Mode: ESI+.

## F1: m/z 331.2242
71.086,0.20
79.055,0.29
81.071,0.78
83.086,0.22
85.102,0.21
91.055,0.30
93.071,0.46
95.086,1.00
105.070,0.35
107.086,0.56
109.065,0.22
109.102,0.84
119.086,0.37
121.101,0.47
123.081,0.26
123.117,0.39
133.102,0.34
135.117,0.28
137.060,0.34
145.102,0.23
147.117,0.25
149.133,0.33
Ion formula C19H32NaO3+; adduct and structure open. This ion alone may not settle the call. Elutes at 788 s.
Fragment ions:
  71.086: C5H11+
  79.055: C6H7+
  81.071: C6H9+
  83.086: C6H11+
  85.102: C6H13+
  91.055: C7H7+
  93.071: C7H9+
  95.086: C7H11+
  105.070: C8H9+
  107.086: C8H11+
  109.065: C7H9O+
  109.102: C8H13+
  119.086: C9H11+
  121.101: C9H13+
  123.081: C8H11O+
  123.117: C9H15+
  133.102: C10H13+
  135.117: C10H15+
  137.060: C8H9O2+
  145.102: C11H13+
  147.117: C11H15+
  149.133: C11H17+

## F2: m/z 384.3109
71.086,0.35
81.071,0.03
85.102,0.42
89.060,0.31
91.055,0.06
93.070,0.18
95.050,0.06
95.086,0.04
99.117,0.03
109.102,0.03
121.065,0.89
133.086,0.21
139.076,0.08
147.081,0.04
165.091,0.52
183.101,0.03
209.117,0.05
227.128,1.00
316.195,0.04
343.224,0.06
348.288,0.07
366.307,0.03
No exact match. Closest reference: MG 18:3 ([M+NH4]+ 370.2952), shifted by +14.0157 (+CH2). That gives C22H38O4 ([M+NH4]+). Suggests one more CH2 (methylated form or homolog). The formula is firmer than the structure. Elutes at 801 s.
Fragment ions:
  71.086: C5H11+
  85.102: C6H13+
  93.070: C7H9+
  95.050: C6H7O+
  99.117: C7H15+
  121.065: C8H9O+
  139.076: C8H11O2+
  147.081: C10H11O+
  165.091: C10H13O2+
  183.101: C10H15O3+
  209.117: C12H17O3+
  227.128: C12H19O4+

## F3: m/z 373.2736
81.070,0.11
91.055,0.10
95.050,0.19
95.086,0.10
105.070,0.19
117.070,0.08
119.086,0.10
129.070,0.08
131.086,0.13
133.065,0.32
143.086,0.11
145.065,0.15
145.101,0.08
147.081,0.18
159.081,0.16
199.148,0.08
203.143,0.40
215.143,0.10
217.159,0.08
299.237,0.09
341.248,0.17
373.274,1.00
Best ion formula, uncertain: C24H37O3+. Elutes at 801 s.
Fragment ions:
  81.070: C6H9+
  91.055: C7H7+
  95.050: C6H7O+
  95.086: C7H11+
  105.070: C8H9+
  117.070: C9H9+
  119.086: C9H11+
  129.070: C10H9+
  131.086: C10H11+
  133.065: C9H9O+
  143.086: C11H11+
  145.065: C10H9O+
  145.101: C11H13+
  147.081: C10H11O+
  159.081: C11H11O+
  199.148: C15H19+
  203.143: C14H19O+
  215.143: C15H19O+
  217.159: C15H21O+
  299.237: C21H31O+ (loss of C3H6O2)
  341.248: C23H33O2+ (loss of CH4O)
  373.274: precursor

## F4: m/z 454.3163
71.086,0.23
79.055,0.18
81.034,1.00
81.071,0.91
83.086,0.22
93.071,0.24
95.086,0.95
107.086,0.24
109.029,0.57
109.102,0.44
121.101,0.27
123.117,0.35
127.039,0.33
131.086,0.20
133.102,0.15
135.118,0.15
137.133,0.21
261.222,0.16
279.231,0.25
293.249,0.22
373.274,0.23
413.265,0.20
C25H44NO6+; most likely C25H40O6 as [M+NH4]+. No structure assigned. Elutes at 802 s.
Fragment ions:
  71.086: C5H11+
  79.055: C6H7+
  81.034: C5H5O+
  81.071: C6H9+
  83.086: C6H11+
  93.071: C7H9+
  95.086: C7H11+
  107.086: C8H11+
  109.029: C6H5O2+
  109.102: C8H13+
  121.101: C9H13+
  123.117: C9H15+
  127.039: C6H7O3+
  131.086: C10H11+
  133.102: C10H13+
  135.118: C10H15+
  137.133: C10H17+
  261.222: C18H29O+
  293.249: C19H33O2+
  373.274: C24H37O3+ (loss of CH7NO3)

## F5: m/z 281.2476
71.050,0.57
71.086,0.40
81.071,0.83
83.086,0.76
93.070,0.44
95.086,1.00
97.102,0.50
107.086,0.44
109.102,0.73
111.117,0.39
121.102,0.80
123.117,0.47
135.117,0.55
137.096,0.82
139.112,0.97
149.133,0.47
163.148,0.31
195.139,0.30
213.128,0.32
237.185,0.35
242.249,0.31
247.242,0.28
Ion formula C18H33O2+; adduct and structure open. Elutes at 807 s.
Fragment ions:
  71.050: C4H7O+
  71.086: C5H11+
  81.071: C6H9+
  83.086: C6H11+
  93.070: C7H9+
  95.086: C7H11+
  97.102: C7H13+
  107.086: C8H11+
  109.102: C8H13+
  111.117: C8H15+
  121.102: C9H13+
  123.117: C9H15+
  135.117: C10H15+
  137.096: C9H13O+
  139.112: C9H15O+
  149.133: C11H17+
  163.148: C12H19+
  195.139: C12H19O2+ (loss of C6H14)
  237.185: C15H25O2+ (loss of C3H8)

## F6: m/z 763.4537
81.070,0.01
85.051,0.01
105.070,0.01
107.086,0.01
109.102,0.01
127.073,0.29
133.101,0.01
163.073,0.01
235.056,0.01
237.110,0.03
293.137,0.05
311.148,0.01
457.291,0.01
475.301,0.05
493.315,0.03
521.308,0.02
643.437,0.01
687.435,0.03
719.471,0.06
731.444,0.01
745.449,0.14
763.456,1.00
Not annotated. Elutes at 809 s.

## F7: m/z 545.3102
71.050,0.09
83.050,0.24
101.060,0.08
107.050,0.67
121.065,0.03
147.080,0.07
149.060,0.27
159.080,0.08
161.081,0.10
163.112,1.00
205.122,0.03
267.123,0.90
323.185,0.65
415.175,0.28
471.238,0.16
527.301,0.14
Ion formula C31H45O8+; adduct and structure open. Elutes at 811 s.
Fragment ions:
  71.050: C4H7O+
  83.050: C5H7O+
  101.060: C5H9O2+
  107.050: C7H7O+
  147.080: C10H11O+
  149.060: C9H9O2+
  159.080: C11H11O+
  161.081: C7H13O4+
  163.112: C11H15O+
  267.123: C14H19O5+
  323.185: C18H27O5+
  415.175: C23H27O7+
  471.238: C27H35O7+ (loss of C4H10O)
  527.301: C31H43O7+ (loss of H2O)

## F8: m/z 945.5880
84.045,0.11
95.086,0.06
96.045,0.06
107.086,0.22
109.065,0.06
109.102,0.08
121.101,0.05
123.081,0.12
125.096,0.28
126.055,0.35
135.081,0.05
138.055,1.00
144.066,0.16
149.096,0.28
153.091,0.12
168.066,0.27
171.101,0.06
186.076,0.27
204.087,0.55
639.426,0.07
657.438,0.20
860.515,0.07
C48H85N2O16+; most likely C48H81NO16 as [M+NH4]+. No structure assigned. Elutes at 816 s.
Fragment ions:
  84.045: C4H6NO+
  95.086: C7H11+
  96.045: C5H6NO+
  107.086: C8H11+
  109.065: C7H9O+
  109.102: C8H13+
  121.101: C9H13+
  123.081: C8H11O+
  125.096: C8H13O+
  126.055: C6H8NO2+
  135.081: C9H11O+
  138.055: C7H8NO2+
  144.066: C6H10NO3+
  149.096: C10H13O+
  153.091: C9H13O2+
  168.066: C8H10NO3+
  171.101: C9H15O3+
  186.076: C8H12NO4+
  204.087: C8H14NO5+

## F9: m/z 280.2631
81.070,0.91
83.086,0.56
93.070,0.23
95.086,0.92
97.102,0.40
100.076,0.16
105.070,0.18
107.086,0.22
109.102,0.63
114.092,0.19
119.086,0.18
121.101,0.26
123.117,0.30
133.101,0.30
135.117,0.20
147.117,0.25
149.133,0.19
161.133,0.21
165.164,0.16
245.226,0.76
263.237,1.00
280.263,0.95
Ion formula C18H34NO+; adduct and structure open. Elutes at 823 s.
Fragment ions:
  81.070: C6H9+
  83.086: C6H11+
  93.070: C7H9+
  95.086: C7H11+
  97.102: C7H13+
  100.076: C5H10NO+
  105.070: C8H9+
  107.086: C8H11+
  109.102: C8H13+
  114.092: C6H12NO+
  119.086: C9H11+
  121.101: C9H13+
  123.117: C9H15+
  133.101: C10H13+
  135.117: C10H15+
  147.117: C11H15+
  149.133: C11H17+
  165.164: C12H21+
  245.226: C18H29+ (loss of H2O + NH3)
  263.237: C18H31O+ (loss of NH3)
  280.263: precursor

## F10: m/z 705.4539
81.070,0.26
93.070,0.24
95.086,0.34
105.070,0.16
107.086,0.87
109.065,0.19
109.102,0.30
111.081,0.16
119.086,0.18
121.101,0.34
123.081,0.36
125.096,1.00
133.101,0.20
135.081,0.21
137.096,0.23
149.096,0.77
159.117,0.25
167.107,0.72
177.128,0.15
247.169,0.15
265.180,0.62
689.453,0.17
C38H66NaO10+; most likely C38H66O10 as [M+Na]+. No structure assigned. This ion alone may not settle the call. Elutes at 824 s.
Fragment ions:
  81.070: C6H9+
  93.070: C7H9+
  95.086: C7H11+
  105.070: C8H9+
  107.086: C8H11+
  109.065: C7H9O+
  109.102: C8H13+
  111.081: C7H11O+
  119.086: C9H11+
  121.101: C9H13+
  123.081: C8H11O+
  125.096: C8H13O+
  133.101: C10H13+
  135.081: C9H11O+
  137.096: C9H13O+
  149.096: C10H13O+
  159.117: C12H15+
  167.107: C10H15O2+
  177.128: C12H17O+
  247.169: C16H23O2+
  265.180: C16H25O3+

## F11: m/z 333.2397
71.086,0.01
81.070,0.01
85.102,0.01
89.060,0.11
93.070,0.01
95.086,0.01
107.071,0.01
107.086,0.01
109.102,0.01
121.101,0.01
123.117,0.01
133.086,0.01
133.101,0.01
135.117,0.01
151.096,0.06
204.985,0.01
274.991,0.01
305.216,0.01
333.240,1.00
Ion formula C19H34NaO3+; adduct and structure open. This ion alone may not settle the call. Elutes at 824 s.
Fragment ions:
  71.086: C5H11+
  81.070: C6H9+
  85.102: C6H13+
  93.070: C7H9+
  95.086: C7H11+
  107.071: C4H11O3+
  107.086: C8H11+
  109.102: C8H13+
  121.101: C9H13+
  123.117: C9H15+
  133.101: C10H13+
  135.117: C10H15+
  333.240: precursor

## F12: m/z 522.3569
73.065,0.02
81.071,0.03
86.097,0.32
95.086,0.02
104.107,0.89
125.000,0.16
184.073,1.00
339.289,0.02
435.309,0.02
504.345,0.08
Fragments are those of a lysophosphatidylcholine. Mass fits LPC 18:1, C26H52NO7P, as [M+H]+. Elutes at 825 s.
Fragment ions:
  86.097: C5H12N+
  104.107: C5H14NO+
  125.000: C2H6O4P+
  184.073: C5H15NO4P+
  504.345: C26H51NO6P+ (loss of H2O)

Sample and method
Source given for the study: Streptomyces
Mass spectrometer: Q Exactive
Extract: methanol
Title: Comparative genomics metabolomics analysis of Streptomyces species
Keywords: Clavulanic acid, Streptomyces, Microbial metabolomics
